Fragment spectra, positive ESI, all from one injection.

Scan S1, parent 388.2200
86.0964	10000 "C5H12N+"
129.1022	7759 "C6H13N2O+"
84.0808	4856 "C5H10N+"
147.0762	3640 "C5H11N2O3+"
70.0654	2734 "C4H8N+"
72.0810	2350 "C4H10N+"
130.0500	2115 "C5H8NO3+"
197.1283	936 "C10H17N2O2+"
84.0444	894 "C4H6NO+"
175.1184	756 "C6H15N4O2+"
101.0706	743 "C4H9N2O+"
242.1491	688 "C11H20N3O3+"
102.0544	676 "C4H8NO2+"
130.0858	654 "C6H12NO2+"
Composition C16H30N5O6+; not identified further. Likely class: Polypeptides. Retention 0.5 min.

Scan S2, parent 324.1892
324.1887	10000 "precursor"
211.1049	5596 "C8H16N2NaO3+"
86.0966	1366 "C5H12N+"
239.0957	778
307.2990	675
120.0806	665 "C8H10N+"
259.0837	656
220.7771	622
154.0847	587
70.0655	530 "C4H8N+"
Likely formula C14H27N3O4 ([M+Na]+, ion C14H27N3NaO4+). Retention 2.7 min.

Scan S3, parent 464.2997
307.2406	10000 "C23H31+"
335.2361	8901 "C24H31O+"
325.2524	8877 "C23H33O+"
353.2461	7397 "C24H33O2+"
95.0853	6455 "C7H11+"
209.1320	4226 "C16H17+"
159.1166	3718 "C12H15+"
147.1160	3218 "C11H15+"
109.1010	3169 "C8H13+"
211.1479	3032 "C16H19+"
157.1007	2903 "C12H13+"
317.2259	2783 "C24H29+"
253.1950	2673 "C19H25+"
197.1319	2625 "C15H17+"
Composition C26H42NO6+; not identified further. Likely class: Steroids and steroid derivatives. Retention 4.2 min.

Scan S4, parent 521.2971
86.0963	10000 "C5H12N+"
277.1172	4536 "C14H17N2O4+"
199.1807	3789 "C11H23N2O+"
166.0860	1951 "C9H12NO2+"
227.1752	1846 "C12H23N2O2+"
120.0809	1688 "C8H10N+"
243.1334	915 "C11H19N2O4+"
215.1382	775 "C10H19N2O3+"
231.1122	652 "C13H15N2O2+"
339.3115	462
188.9736	453
454.3722	394
107.8644	348
84.0443	338
Likely formula C26H40N4O7 ([M+H]+, ion C26H41N4O7+). Retention 3.4 min.
Chance of each structure for C26H40N4O7 [M+H]+: CCC(C)C(N)C(=O)NC(C(=O)NC(CCC(=O)O)C(=O)NC(Cc1ccccc1)C(=O)O)C(C)CC (in silico) (11%) | CCC(C)C(N)C(=O)NC(CC(C)C)C(=O)NC(CCC(=O)O)C(=O)NC(Cc1ccccc1)C(=O)O (in silico) (4%) | CCC(C)C(NC(=O)C(N)CC(C)C)C(=O)NC(CCC(=O)O)C(=O)NC(Cc1ccccc1)C(=O)O (in silico) (4%) | other (81%)

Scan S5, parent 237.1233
137.1071	10000 "C8H13N2+"
120.0804	9983 "C8H10N+"
166.0858	9523 "C9H12NO2+"
178.0867	1250 "C10H12NO2+"
202.8668	1238
101.0594	1165 "C5H9O2+"
65.9596	953
Likely formula C12H16N2O3 ([M+H]+, ion C12H17N2O3+). Retention 0.9 min.

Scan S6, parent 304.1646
72.0809	10000 "C4H10N+"
188.0704	8101 "C11H10NO2+"
205.0968	5029 "C11H13N2O2+"
86.0963	1230 "C5H12N+"
84.0807	1035 "C5H10N+"
70.0653	599 "C4H8N+"
139.0553	525
57.0040	524
[M+H]+ of C16H21N3O3. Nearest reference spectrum Val-trp, CC(C)C(N)C(=O)NC(Cc1c[nH]c2ccccc12)C(=O)O; the fit is partial, so an isomer is as likely. Retention 2.4 min.

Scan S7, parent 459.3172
86.0964	10000 "C5H12N+"
233.1491	4875 "C10H21N2O4+"
199.1806	4282 "C11H23N2O+"
74.0604	2275 "C3H8NO+"
227.1761	1311 "C12H23N2O2+"
187.1448	1307 "C9H19N2O2+"
166.0863	743 "C9H12NO2+"
215.1390	622 "C10H19N2O3+"
87.1000	505
446.1091	446
132.1019	409 "C6H14NO2+"
70.0654	407 "C4H8N+"
Likely formula C22H42N4O6 ([M+H]+, ion C22H43N4O6+). Likely class: Polypeptides. Retention 3.3 min.

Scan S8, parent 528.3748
185.1281	10000 "C9H17N2O2+"
86.0964	9531 "C5H12N+"
284.1964	6880 "C14H26N3O3+"
157.1334	6685 "C8H17N2O+"
72.0809	5454 "C4H10N+"
213.1600	2568 "C11H21N2O2+"
185.1651	2500 "C10H21N2O+"
245.1858	2075 "C12H25N2O3+"
239.1761	681
436.7866	553
289.9685	535
384.3059	500
196.0047	457
95.8609	405
Likely formula C26H49N5O6 ([M+H]+, ion C26H50N5O6+). Likely class: Carboxylic acids and derivatives. Retention 3.6 min.

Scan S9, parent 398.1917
398.1898	10000 "precursor"
352.1861	4690 "C17H26N3O5+"
316.1649	1152 "C17H22N3O3+"
334.1768	816 "C17H24N3O4+"
70.0652	735 "C4H8N+"
86.0966	600 "C5H12N+"
84.0807	571 "C5H10N+"
Formula only (level 4): C18H27N3O7, [M+H]+. Retention 2.3 min.

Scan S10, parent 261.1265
102.0370	10000 "C4H8NS+"
86.0963	5332 "C5H12N+"
261.1266	5215 "precursor"
132.1015	4614 "C6H14NO2+"
158.1168	4075 "C8H16NO2+"
85.0106	4011 "C4H5S+"
215.1207	2537 "C10H19N2OS+"
172.0787	2048 "C8H14NOS+"
197.1279	710 "C10H17N2O2+"
243.1335	650
120.0808	648 "C8H10N+"
217.8162	535
129.1021	507 "C6H13N2O+"
251.8492	491
Likely formula C11H20N2O3S ([M+H]+, ion C11H21N2O3S+). Likely class: Carboxylic acids and derivatives. Retention 2.6 min.

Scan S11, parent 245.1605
70.0653	10000 "C4H8N+"
245.1616	7637 "precursor"
84.0807	5688 "C5H10N+"
147.1126	3848 "C6H15N2O2+"
158.0920	3635 "C6H12N3O2+"
129.1018	3613 "C6H13N2O+"
175.1187	3408 "C6H15N4O2+"
116.0704	3267 "C5H10NO2+"
72.0810	2399 "C4H10N+"
130.0861	2382 "C6H12NO2+"
186.1117	1960 "C9H16NO3+"
86.0964	1836 "C5H12N+"
115.0863	1835 "C5H11N2O+"
228.1340	1810 "C10H18N3O3+"
Likely formula C10H20N4O3 ([M+H]+, ion C10H21N4O3+). Likely class: Carboxylic acids and derivatives. Retention 0.4 min.

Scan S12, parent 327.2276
327.2266	10000 "precursor"
310.1999	4922 "C17H28NO4+"
210.1484	2461 "C12H20NO2+"
274.1794	2445 "C17H24NO2+"
162.0921	1190
192.1385	857 "C12H18NO+"
86.0966	771 "C5H12N+"
284.1832	613
80.0492	581 "C5H6N+"
144.1017	503 "C7H14NO2+"
120.0809	482 "C8H10N+"
70.0651	455 "C4H8N+"
212.1637	455 "C12H22NO2+"
144.9540	433
Tentative composition C17H31N2O4+. Retention 2.7 min.

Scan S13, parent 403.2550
86.0964	10000 "C5H12N+"
187.1440	4082 "C9H19N2O2+"
215.1392	3733 "C10H19N2O3+"
189.1228	2196 "C8H17N2O3+"
142.1224	1630 "C8H16NO+"
132.1015	1597 "C6H14NO2+"
159.0765	1571 "C6H11N2O3+"
290.1693	1564
143.1180	1255 "C7H15N2O+"
74.0601	738 "C3H8NO+"
70.0654	596 "C4H8N+"
131.0820	410 "C5H11N2O2+"
120.0808	403 "C8H10N+"
272.1602	368
Likely formula C18H34N4O6 ([M+H]+, ion C18H35N4O6+). Likely class: Polypeptides. Retention 2.6 min.

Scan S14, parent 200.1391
86.0964	10000 "C5H12N+"
173.1281	3137 "C8H17N2O2+"
87.0551	1583 "C3H7N2O+"
155.1177	1560 "C8H15N2O+"
141.1020	1366 "C7H13N2O+"
128.1066	1198 "C7H14NO+"
60.0448	1196 "C2H6NO+"
74.0964	1130 "C4H12N+"
69.0700	670 "C5H9+"
72.0808	647 "C4H10N+"
96.0807	566 "C6H10N+"
98.0235	342
Composition C9H18N3O2+; not identified further. Likely class: Carboxylic acids and derivatives. Retention 2.6 min.

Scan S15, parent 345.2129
72.0810	10000 "C4H10N+"
86.0963	2720 "C5H12N+"
187.1076	2529 "C8H15N2O3+"
214.1185	2334 "C9H16N3O3+"
84.0806	1033 "C5H10N+"
212.0909	930 "C10H14NO4+"
129.1019	750 "C6H13N2O+"
321.6604	697
330.1423	602
246.1473	565
116.0090	563
169.0985	561
78.0407	501
69.0699	449 "C5H9+"
Likely formula C15H28N4O5 ([M+H]+, ion C15H29N4O5+). Retention 2.2 min.
Chance of each structure for C15H28N4O5 [M+H]+: Val-Asn-Ile, CCC(C)C(NC(=O)C(CC(N)=O)NC(=O)C(N)C(C)C)C(=O)O (15%) | other (85%)

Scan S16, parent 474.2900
86.0964	10000 "C5H12N+"
212.1023	3767 "C9H14N3O3+"
141.0658	2421 "C6H9N2O2+"
245.1862	1171 "C12H25N2O3+"
72.0810	1068 "C4H10N+"
157.1342	1046 "C8H17N2O+"
230.1139	894 "C9H16N3O4+"
70.0653	724 "C4H8N+"
159.1131	717 "C7H15N2O2+"
230.0778	623
201.1232	574 "C9H17N2O3+"
167.0814	573 "C8H11N2O2+"
132.1011	559 "C6H14NO2+"
113.9773	500
Composition C21H40N5O7+; not identified further. Retention 2.8 min.

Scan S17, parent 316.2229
86.0964	10000 "C5H12N+"
157.1332	8784 "C8H17N2O+"
185.1278	2335 "C9H17N2O2+"
132.1024	899 "C6H14NO2+"
70.0656	729 "C4H8N+"
251.0226	559
81.0353	536
166.9176	533
84.0804	508 "C5H10N+"
Likely formula C15H29N3O4 ([M+H]+, ion C15H30N3O4+). Retention 2.6 min.
Chance of each structure for C15H29N3O4 [M+H]+: Ala-Ile-Ile, CCC(C)C(NC(=O)C(NC(=O)C(C)N)C(C)CC)C(=O)O (8%) | Ala-Ile-Leu, CCC(C)C(NC(=O)C(C)N)C(=O)NC(CC(C)C)C(=O)O (6%) | Ala-Leu-Ile, CCC(C)C(NC(=O)C(CC(C)C)NC(=O)C(C)N)C(=O)O (5%) | Ala-Leu-Leu, CC(C)CC(NC(=O)C(CC(C)C)NC(=O)C(C)N)C(=O)O (3%) | other (78%)

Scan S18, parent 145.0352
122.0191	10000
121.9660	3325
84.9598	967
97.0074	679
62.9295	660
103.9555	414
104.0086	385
No confident match or formula. Retention 3.1 min.

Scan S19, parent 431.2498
86.0964	10000 "C5H12N+"
143.1178	3228 "C7H15N2O+"
72.0810	2981 "C4H10N+"
229.1188	2275 "C10H17N2O4+"
132.1016	1458 "C6H14NO2+"
197.1276	1327 "C10H17N2O2+"
201.1229	1293 "C9H17N2O3+"
243.1340	1277 "C11H19N2O4+"
171.1129	1200 "C8H15N2O2+"
70.0652	1082 "C4H8N+"
300.1529	933
268.7725	756
87.9721	560
84.0809	559 "C5H10N+"
Likely formula C19H34N4O7 ([M+H]+, ion C19H35N4O7+). Likely class: Polypeptides. Retention 2.6 min.

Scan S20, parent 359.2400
359.2383	10000 "precursor"
86.0964	8350 "C5H12N+"
70.0654	7822 "C4H8N+"
84.0807	5576 "C5H10N+"
72.0810	5332 "C4H10N+"
246.1561	4180 "C9H20N5O3+"
129.1021	3948 "C6H13N2O+"
147.1127	2913 "C6H15N2O2+"
147.0763	2900 "C5H11N2O3+"
175.1182	1719 "C6H15N4O2+"
112.0866	1691 "C5H10N3+"
185.1649	1659 "C10H21N2O+"
130.0496	1400 "C5H8NO3+"
141.1017	1093 "C7H13N2O+"
Likely formula C15H30N6O4 ([M+H]+, ion C15H31N6O4+). Likely class: Polypeptides. Retention 0.5 min.

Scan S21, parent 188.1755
72.0810	10000 "C4H10N+"
128.0703	5986
188.1753	5449 "precursor"
171.1490	5337 "C9H19N2O+"
100.0755	5322 "C5H10NO+"
84.0807	5073 "C5H10N+"
70.0653	4290 "C4H8N+"
102.0548	4282
114.0911	2690 "C6H12NO+"
142.0863	2646
84.0444	1842 "C4H6NO+"
130.0861	1779
126.0911	1542
129.1019	1320 "C6H13N2O+"
Likely formula C9H21N3O ([M+H]+, ion C9H22N3O+). Likely class: Carboximidic acids and derivatives. Retention 0.3 min.
Chance of each structure for C9H21N3O [M+H]+: N1-Acetylspermidine, CC(=O)NCCCNCCCCN (27%) | other (73%)

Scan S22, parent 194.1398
135.0914	10000 "C8H11N2+"
135.0438	4468
194.1396	1931 "precursor"
58.0655	1129 "C3H8N+"
136.0947	497
177.1132	449
Likely formula C9H15N5 ([M+H]+, ion C9H16N5+). Retention 0.6 min.

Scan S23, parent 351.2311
351.2327	10000 "precursor"
209.1326	6685 "C16H17+"
333.2208	3909 "C24H29O+"
95.0856	1262 "C7H11+"
223.1483	1136 "C17H19+"
227.1442	1135
315.2087	1123
157.1015	895 "C12H13+"
135.1171	834 "C10H15+"
119.0858	813 "C9H11+"
81.0703	788 "C6H9+"
249.1647	779
145.1016	776 "C11H13+"
159.1176	761
Tentative composition C24H31O2+. Retention 4.0 min.

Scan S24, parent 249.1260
72.0809	10000 "C4H10N+"
150.0581	2135 "C5H12NO2S+"
84.0810	1172 "C5H10N+"
120.0810	1099
222.0440	1085
86.0966	619 "C5H12N+"
55.0547	562 "C4H7+"
129.1023	435
133.0313	434 "C5H9O2S+"
84.9600	429
70.0655	421 "C4H8N+"
Level 3: C10H20N2O3S | [M+H]+ | CSCCC(NC(=O)C(N)C(C)C)C(=O)O or isomer. Retention 0.5 min.

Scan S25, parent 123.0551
123.0550	10000 "precursor"
80.0495	1768 "C5H6N+"
106.0286	1610 "C6H4NO+"
81.0447	1525 "C4H5N2+"
100.0242	1318
96.0442	883 "C5H6NO+"
95.0602	722 "C5H7N2+"
95.0491	483
118.0346	361
78.0339	313 "C5H4N+"
82.0137	256
101.0250	131
68.0498	85 "C4H6N+"
107.0319	71
Composition C6H7N2O+; not identified further. Retention 0.3 min.

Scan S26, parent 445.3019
86.0964	10000 "C5H12N+"
72.0809	3645 "C4H10N+"
233.1490	3606 "C10H21N2O4+"
74.0602	2399 "C3H8NO+"
185.1649	1409 "C10H21N2O+"
70.0653	1221 "C4H8N+"
157.1333	933 "C8H17N2O+"
132.1017	847 "C6H14NO2+"
173.1283	760 "C8H17N2O2+"
351.7998	710
187.1440	704 "C9H19N2O2+"
129.1027	698 "C6H13N2O+"
215.1371	679
70.9950	654
Likely formula C21H40N4O6 ([M+H]+, ion C21H41N4O6+). Retention 3.0 min.

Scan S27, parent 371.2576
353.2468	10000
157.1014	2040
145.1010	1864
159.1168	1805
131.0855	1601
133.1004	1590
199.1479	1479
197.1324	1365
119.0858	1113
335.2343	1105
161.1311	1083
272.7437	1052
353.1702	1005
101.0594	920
Unknown. Retention 4.0 min.

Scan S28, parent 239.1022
136.0755	10000 "C8H10NO+"
165.0542	5317 "C9H9O3+"
182.0807	5078 "C9H12NO3+"
102.0913	4216 "C5H12NO+"
123.0914	3657 "C7H11N2+"
58.0655	3311 "C3H8N+"
129.1019	2556
193.0968	2308 "C10H13N2O2+"
239.1016	2101 "precursor"
84.0808	1967 "C5H10N+"
72.0808	1519 "C4H10N+"
224.0901	944
84.0443	926 "C4H6NO+"
86.0963	826 "C5H12N+"
Gly-Tyr, NCC(=O)NC(Cc1ccc(O)cc1)C(=O)O or a close isomer (C11H14N2O4, [M+H]+). Likely class: Carboxylic acids and derivatives. Retention 0.4 min.
Chance of each structure for C11H14N2O4 [M+H]+: Gly-Tyr, NCC(=O)NC(Cc1ccc(O)cc1)C(=O)O (94%) | other (6%)

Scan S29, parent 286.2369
286.2372	10000 "precursor"
268.2263	4673 "C16H30NO2+"
70.0652	641 "C4H8N+"
250.2157	551 "C16H28NO+"
263.2078	385
120.8676	292
89.9464	264
Likely formula C16H31NO3 ([M+H]+, ion C16H32NO3+). Retention 3.4 min.
Chance of each structure for C16H31NO3 [M+H]+: CC1NC(CCCCCCCCCC(=O)O)CCC1O (in silico) (14%) | other (86%)

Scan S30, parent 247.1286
72.0809	10000 "C4H10N+"
118.0860	7046 "C5H12NO2+"
84.0443	4243 "C4H6NO+"
70.0653	3799
184.0965	2637 "C9H14NO3+"
130.0497	1692 "C5H8NO3+"
230.1017	1300 "C10H16NO5+"
84.0807	1266
247.1304	1240 "precursor"
86.0960	1187 "C5H12N+"
129.1022	1171
147.1123	984
130.0860	812
136.0757	761
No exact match. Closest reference: gamma-Glutamylleucine, CC(C)CC(N=C(O)CCC(N)C(=O)O)C(=O)O ([M+H]+ 261.1445), shifted by -14.0157 (-CH2). That gives C10H18N2O5 ([M+H]+). Most simply one CH2 fewer (demethylated form or lower homolog), position undetermined. The formula is firmer than the structure. Retention 0.5 min.

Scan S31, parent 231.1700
72.0809	10000 "C4H10N+"
55.0545	1197 "C4H7+"
192.9100	1103
70.0653	934 "C4H8N+"
81.0399	715
97.1122	689
198.0614	674
74.9979	588
Likely formula C11H22N2O3 ([M+H]+, ion C11H23N2O3+). Likely class: Carboxylic acids and derivatives. Retention 1.2 min.
Chance of each structure for C11H22N2O3 [M+H]+: ValylIsoleucine, CCC(C)C(NC(=O)C(N)C(C)C)C(=O)O (22%) | Valylleucine, CC(C)CC(NC(=O)C(N)C(C)C)C(=O)O (12%) | other (66%)

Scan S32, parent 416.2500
86.0963	10000 "C5H12N+"
72.0810	2454 "C4H10N+"
133.0607	2375 "C4H9N2O3+"
186.0869	1334 "C7H12N3O3+"
70.0653	1137 "C4H8N+"
84.0806	814 "C5H10N+"
382.3617	573
110.0513	555
Likely formula C18H33N5O6 ([M+H]+, ion C18H34N5O6+). Likely class: Polypeptides. Retention 2.1 min.

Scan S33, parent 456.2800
70.0653	10000 "C4H8N+"
212.1030	6055 "C9H14N3O3+"
86.0965	5210 "C5H12N+"
155.0809	3716 "C7H11N2O2+"
297.1927	2396 "C14H25N4O3+"
143.1182	1237 "C7H15N2O+"
456.2808	919 "precursor"
72.0810	912 "C4H10N+"
325.1841	867
120.0803	735 "C8H10N+"
229.1548	724 "C11H21N2O3+"
84.0811	595 "C5H10N+"
180.8836	586
347.2208	580
Likely formula C21H37N5O6 ([M+H]+, ion C21H38N5O6+). Likely class: Polypeptides. Retention 2.9 min.

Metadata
Sample origin: Rattus
Acquired on: Q Exactive
Preparation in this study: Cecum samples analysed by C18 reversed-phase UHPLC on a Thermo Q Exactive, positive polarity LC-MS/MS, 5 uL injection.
Material: cecum
Method: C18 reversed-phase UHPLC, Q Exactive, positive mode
Study: SEED - Rat Cecum
Tags: SEED, CMI, rat, cecum
